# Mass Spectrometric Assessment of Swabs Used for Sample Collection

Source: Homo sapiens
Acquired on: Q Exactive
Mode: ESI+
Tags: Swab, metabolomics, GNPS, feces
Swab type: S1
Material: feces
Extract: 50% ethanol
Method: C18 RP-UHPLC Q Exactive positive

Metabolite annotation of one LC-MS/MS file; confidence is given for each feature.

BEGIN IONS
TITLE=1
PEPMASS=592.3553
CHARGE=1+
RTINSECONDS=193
73.0287 729 C3H5O2+
87.0442 113 C4H7O2+
89.0598 999 C4H9O2+
133.0860 527
177.1123 113
205.1071 45 C9H17O5+
END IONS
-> Ion C25H54NO14+, likely [M+NH4]+ of C25H50O14; structure open. Class: Carboxylic acids and derivatives.
Structure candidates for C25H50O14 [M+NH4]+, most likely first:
  0.19 O=COCCOCCOCCOCCOCCOCCOCCOCCOCCOCCOCCOCCO (in silico)
  0.05 COC(=O)COCCOCCOCCOCCOCCOCCOCCOCCOCCOCCOCCO
  0.04 O=C(O)CCOCCOCCOCCOCCOCCOCCOCCOCCOCCOCCOCCO
  0.72 not listed

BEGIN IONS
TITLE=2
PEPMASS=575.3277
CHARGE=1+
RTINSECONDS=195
59.0496 160 C3H7O+
73.0287 855 C3H5O2+
79.0544 68 C6H7+
81.0337 80 C5H5O+
83.0492 81 C5H7O+
87.0442 234 C4H7O2+
89.0598 999 C4H9O2+
95.0491 42 C6H7O+
103.0391 106 C4H7O3+
117.0547 487 C5H9O3+
131.0703 52 C6H11O3+
133.0860 512
161.0812 45 C7H13O4+
177.1122 81
END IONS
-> Ion formula C25H51O14+; adduct and structure open. Class: Carboxylic acids and derivatives.

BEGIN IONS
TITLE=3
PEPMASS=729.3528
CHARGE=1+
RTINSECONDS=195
55.0547 185 C4H7+
67.0546 246 C5H7+
79.0545 656 C6H7+
81.0337 999 C5H5O+
81.0701 375 C6H9+
83.0493 642 C5H7O+
91.0543 312 C7H7+
93.0700 355 C7H9+
95.0492 483 C6H7O+
95.0855 337 C7H11+
97.0649 265 C6H9O+
105.0700 459 C8H9+
107.0492 261 C7H7O+
107.0856 178 C8H11+
117.0699 200 C9H9+
119.0856 194 C9H11+
123.0805 199 C8H11O+
125.0598 176 C7H9O2+
129.0699 179 C10H9+
131.0857 414 C10H11+
133.1014 169
149.0961 172 C10H13O+
END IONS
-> Formula C32H56O18 ([M+H]+), rings plus double bonds: 5. No structure assigned.

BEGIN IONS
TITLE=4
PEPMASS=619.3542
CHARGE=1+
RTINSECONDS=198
73.0287 999 C3H5O2+
87.0441 98 C4H7O2+
89.0598 644 C4H9O2+
133.0860 314
177.1123 52
END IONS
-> Ion formula C27H55O15+; adduct and structure open. Class: Carboxylic acids and derivatives.

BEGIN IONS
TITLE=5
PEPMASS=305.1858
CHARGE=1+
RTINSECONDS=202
95.0855 79 C7H11+
108.0808 74 C7H10N+
124.0757 92 C7H10NO+
138.0914 169 C8H12NO+
166.0864 293 C9H12NO2+
168.1020 48 C9H14NO2+
180.1019 999 C10H14NO2+
181.1054 49
245.1649 168 C15H21N2O+ (C2H4O2 lost)
305.1859 86 precursor
END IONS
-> Ion formula C17H25N2O3+; adduct and structure open.

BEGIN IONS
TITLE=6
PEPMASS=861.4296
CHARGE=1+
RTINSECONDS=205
67.0547 226 C5H7+
79.0545 594 C6H7+
81.0337 999 C5H5O+
81.0702 338 C6H9+
83.0493 522 C5H7O+
91.0543 330 C7H7+
93.0700 294 C7H9+
95.0493 424 C6H7O+
95.0856 233 C7H11+
97.0648 217 C6H9O+
105.0701 350 C8H9+
107.0493 229 C7H7O+
107.0858 167 C8H11+
117.0700 221 C9H9+
119.0858 203 C9H11+
123.0804 194 C8H11O+
125.0598 176 C7H9O2+
131.0857 372 C10H11+
133.1013 192
145.1010 162 C11H13+
149.0962 164 C10H13O+
157.1016 167 C12H13+
END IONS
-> Formula only (level 4): C46H60N4O12, [M+H]+.

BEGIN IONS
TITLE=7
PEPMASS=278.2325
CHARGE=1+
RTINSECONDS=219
56.0499 17 C3H6N+
57.0703 16 C4H9+
58.0656 44 C3H8N+
74.0603 32 C3H8NO+
86.0601 50 C4H8NO+
88.0757 70 C4H10NO+
104.0706 32 C4H10NO2+
132.1019 24 C6H14NO2+
162.1125 17 C7H16NO3+
166.1074 45 C6H16NO4+
186.1852 388 C11H24NO+ (C3H8O3 lost)
230.2115 140 C13H28NO2+ (CH4O2 lost)
260.2218 16 C14H30NO3+ (H2O lost)
278.2323 999 precursor
END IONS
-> Ion formula C14H32NO4+; adduct and structure open. Class: Organonitrogen compounds.

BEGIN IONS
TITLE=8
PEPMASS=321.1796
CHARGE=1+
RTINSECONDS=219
55.0547 99 C4H7+
83.0857 228 C6H11+
108.0808 635 C7H10N+
126.0914 474 C7H12NO+
134.0965 42 C9H12N+
136.0758 192 C8H10NO+
150.0914 801 C9H12NO+
168.1020 999 C9H14NO2+
169.1055 42
178.0863 544 C10H12NO2+
196.0969 245 C10H14NO3+
215.1279 50 C11H19O4+
233.1651 75 C14H21N2O+ (C3H4O3 lost)
261.1595 47 C15H21N2O2+ (C2H4O2 lost)
275.1753 334 C16H23N2O2+ (CH2O2 lost)
285.1595 42 C17H21N2O2+ (2 H2O lost)
293.1857 66 C16H25N2O3+ (CO lost)
303.1700 233 C17H23N2O3+ (H2O lost)
321.1813 72 precursor
END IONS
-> Ion C17H25N2O4+, likely [M+H]+ of C17H24N2O4; structure open.

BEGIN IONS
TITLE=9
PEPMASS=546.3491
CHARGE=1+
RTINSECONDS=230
89.0598 253 C4H9O2+
115.0754 999 C6H11O2+
133.0859 133
END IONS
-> Ion C24H52NO12+, likely [M+NH4]+ of C24H48O12; structure open.
Structure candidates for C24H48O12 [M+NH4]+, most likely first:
  0.34 CC(C)C(=O)OCCOCCOCCOCCOCCOCCOCCOCCOCCOCCO
  0.09 CCCC(=O)OCCOCCOCCOCCOCCOCCOCCOCCOCCOCCO (in silico)
  0.05 C=COCCOCCOCCOCCOCCOCCOCCOCCOCCOCCOCCO
  0.52 not listed

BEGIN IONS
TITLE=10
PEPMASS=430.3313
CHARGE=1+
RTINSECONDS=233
73.0287 13 C3H5O2+
79.0543 12 C6H7+
81.0337 29 C5H5O+
83.0491 14 C5H7O+
87.0442 15 C4H7O2+
89.0597 40
95.0855 15 C7H11+
100.0758 31 C5H10NO+
105.0700 13 C8H9+
128.0706 258 C6H10NO2+
133.0859 19
140.1067 25 C8H14NO+
147.1169 13 C11H15+
156.1019 15 C8H14NO2+
161.1326 35 C12H17+
255.2104 25 C19H27+
273.2216 27 C19H29O+
430.3318 999 precursor
END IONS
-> Ion formula C27H44NO3+; adduct and structure open.

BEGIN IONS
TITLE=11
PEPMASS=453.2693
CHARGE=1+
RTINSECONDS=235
89.0598 133 C4H9O2+
97.1013 75 C7H13+
125.0961 68 C8H13O+
133.0863 41
215.1281 999 C11H19O4+
216.1314 48
259.1544 100 C13H23O5+
303.1794 59 C15H27O6+
END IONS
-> Ion C21H41O10+, likely [M+H]+ of C21H40O10; structure open.
Structure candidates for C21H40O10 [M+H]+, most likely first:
  0.09 O=C(CCCCCCCC(=O)OCCOCCOCCO)OCCOCCOCCO (in silico)
  0.04 O=C(O)CCCCCCCC(=O)OCCOCCOCCOCCOCCOCCO (in silico)
  0.87 not listed

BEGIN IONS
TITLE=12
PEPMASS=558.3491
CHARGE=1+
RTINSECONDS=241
89.0598 213 C4H9O2+
97.1012 52 C7H13+
125.0961 67 C8H13O+
133.0860 113
215.1280 999 C11H19O4+
216.1313 47
259.1539 137 C13H23O5+
303.1797 92 C15H27O6+
END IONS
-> Ion C25H52NO12+, likely [M+NH4]+ of C25H48O12; structure open.
Structure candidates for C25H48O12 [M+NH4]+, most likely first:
  0.13 O=C(O)CCCCCCCC(=O)OCCOCCOCCOCCOCCOCCOCCOCCO (in silico)
  0.09 O=C(CCCCCCCC(=O)OCCOCCOCCOCCO)OCCOCCOCCOCCO (in silico)
  0.78 not listed

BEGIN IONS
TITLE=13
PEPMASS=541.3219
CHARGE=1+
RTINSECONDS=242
67.0546 42 C5H7+
73.0287 64 C3H5O2+
79.0544 69 C6H7+
81.0337 80 C5H5O+
81.0700 45 C6H9+
83.0494 68 C5H7O+
87.0442 43 C4H7O2+
89.0598 294 C4H9O2+
97.1012 78 C7H13+
99.0442 51 C5H7O2+
107.0856 45 C8H11+
125.0962 76 C8H13O+
133.0860 118
215.1280 999 C11H19O4+
216.1312 46
259.1538 132 C13H23O5+
303.1801 75 C15H27O6+
END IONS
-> Ion C25H49O12+, likely [M+H]+ of C25H48O12; structure open.
Structure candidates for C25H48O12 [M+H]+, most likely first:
  0.09 O=C(CCCCCCCC(=O)OCCOCCOCCOCCO)OCCOCCOCCOCCO (in silico)
  0.07 O=C(O)CCCCCCCC(=O)OCCOCCOCCOCCOCCOCCOCCOCCO (in silico)
  0.84 not listed

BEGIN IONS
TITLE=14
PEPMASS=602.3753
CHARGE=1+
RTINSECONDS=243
89.0598 244 C4H9O2+
97.1012 58 C7H13+
125.0962 62 C8H13O+
133.0860 121
215.1281 999 C11H19O4+
216.1315 50
259.1540 140 C13H23O5+
303.1799 90 C15H27O6+
END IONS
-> Ion C27H56NO13+, likely [M+NH4]+ of C27H52O13; structure open.
Structure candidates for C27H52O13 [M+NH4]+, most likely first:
  0.15 O=C(O)CCCCCCCC(=O)OCCOCCOCCOCCOCCOCCOCCOCCOCCO (in silico)
  0.07 O=C(CCCCCCCC(=O)OCCOCCOCCOCCOCCO)OCCOCCOCCOCCO (in silico)
  0.78 not listed

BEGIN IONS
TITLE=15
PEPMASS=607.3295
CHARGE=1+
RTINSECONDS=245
55.0547 181 C4H7+
67.0546 254 C5H7+
79.0544 624 C6H7+
81.0337 810 C5H5O+
81.0701 348 C6H9+
83.0493 603 C5H7O+
87.0442 226 C4H7O2+
89.0598 491 C4H9O2+
91.0542 371 C7H7+
93.0699 336 C7H9+
95.0492 430 C6H7O+
95.0855 226 C7H11+
97.0649 228 C6H9O+
105.0699 372 C8H9+
107.0492 243 C7H7O+
107.0854 177 C8H11+
117.0700 201 C9H9+
119.0856 178 C9H11+
123.0804 174 C8H11O+
131.0856 349 C10H11+
133.0860 280
607.3301 999 precursor
END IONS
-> Ion C27H52NaO13+, likely [M+Na]+ of C27H52O13; structure open. This ion alone may not settle the call.

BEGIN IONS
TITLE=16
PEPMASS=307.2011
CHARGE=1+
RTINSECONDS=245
83.0856 46 C6H11+
122.0964 385 C8H12N+
126.0913 77 C7H12NO+
164.1071 108 C10H14NO+
182.1176 999 C10H16NO2+
183.1210 42
247.1804 190 C15H23N2O+ (C2H4O2 lost)
307.2014 70 precursor
END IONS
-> Best ion formula, uncertain: C17H27N2O3+.

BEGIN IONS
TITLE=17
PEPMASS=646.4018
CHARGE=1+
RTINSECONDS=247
55.0547 60 C4H7+
67.0546 64 C5H7+
79.0544 123 C6H7+
81.0337 182 C5H5O+
81.0701 71 C6H9+
83.0493 116 C5H7O+
87.0442 50 C4H7O2+
89.0598 365 C4H9O2+
91.0543 69 C7H7+
93.0700 62 C7H9+
95.0492 79 C6H7O+
95.0856 52 C7H11+
97.1012 55 C7H13+
105.0700 74 C8H9+
107.0855 53 C8H11+
125.0961 75 C8H13O+
131.0856 67 C10H11+
133.0860 172
215.1280 999 C11H19O4+
216.1314 51
259.1539 152 C13H23O5+
303.1798 108 C15H27O6+
END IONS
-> Ion C29H60NO14+, likely [M+NH4]+ of C29H56O14; structure open.
Structure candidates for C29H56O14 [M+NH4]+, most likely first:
  0.14 C#CCOCCOCCOCCOCCOCCOCCOCCOCCOCCOCCOCCOCCOCCO
  0.11 O=C(O)CCCCCCCC(=O)OCCOCCOCCOCCOCCOCCOCCOCCOCCOCCO (in silico)
  0.75 not listed

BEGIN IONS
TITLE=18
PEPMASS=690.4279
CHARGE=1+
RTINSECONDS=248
55.0547 43 C4H7+
67.0546 52 C5H7+
79.0544 104 C6H7+
81.0336 149 C5H5O+
81.0700 57 C6H9+
83.0493 92 C5H7O+
87.0441 59 C4H7O2+
89.0597 400 C4H9O2+
91.0542 55 C7H7+
93.0699 58 C7H9+
95.0491 61 C6H7O+
97.1012 76 C7H13+
99.0440 46 C5H7O2+
105.0699 54 C8H9+
107.0855 44 C8H11+
125.0961 85 C8H13O+
131.0855 53 C10H11+
133.0859 207
215.1280 999 C11H19O4+
216.1313 55
259.1539 157 C13H23O5+
303.1797 102 C15H27O6+
END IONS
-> Ion C31H64NO15+, likely [M+NH4]+ of C31H60O15; structure open.
Structure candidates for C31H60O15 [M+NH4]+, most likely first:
  0.20 O=C(O)CCCCCCCC(=O)OCCOCCOCCOCCOCCOCCOCCOCCOCCOCCOCCO (in silico)
  0.80 not listed

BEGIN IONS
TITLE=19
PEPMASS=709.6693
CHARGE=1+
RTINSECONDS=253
55.0548 210 C4H7+
67.0546 221 C5H7+
79.0545 610 C6H7+
81.0337 999 C5H5O+
81.0701 322 C6H9+
83.0493 572 C5H7O+
91.0543 355 C7H7+
93.0699 329 C7H9+
95.0492 426 C6H7O+
95.0856 238 C7H11+
97.0649 216 C6H9O+
105.0700 331 C8H9+
107.0492 229 C7H7O+
107.0856 145 C8H11+
117.0699 196 C9H9+
119.0856 171 C9H11+
123.0805 180 C8H11O+
125.0597 149 C7H9O2+
129.0699 162 C10H9+
131.0856 370 C10H11+
133.1012 166
149.0962 146 C10H13O+
END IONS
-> Ion C45H89O5+; neutral C45H88O5, RDBE 2; structure open.

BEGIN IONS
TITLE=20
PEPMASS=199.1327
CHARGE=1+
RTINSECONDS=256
55.0548 37 C4H7+
57.0341 22 C3H5O+
58.0418 36
59.0497 24 C3H7O+
67.0546 340 C5H7+
69.0701 19 C5H9+
71.0496 25 C4H7O+
73.0287 268 C3H5O2+
74.0966 19
81.0701 68 C6H9+
83.0857 47 C6H11+
89.0598 54
91.0543 30 C7H7+
93.0700 33 C7H9+
95.0855 41 C7H11+
99.0441 25 C5H7O2+
109.1013 381 C8H13+ (C3H6O3 lost)
119.0857 33 C9H11+ (C2H8O3 lost)
129.0697 17 C10H9+ (CH10O3 lost)
137.0960 19 C9H13O+ (C2H6O2 lost)
157.1012 20
199.1327 999 precursor
END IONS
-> Ion formula C11H19O3+; adduct and structure open.
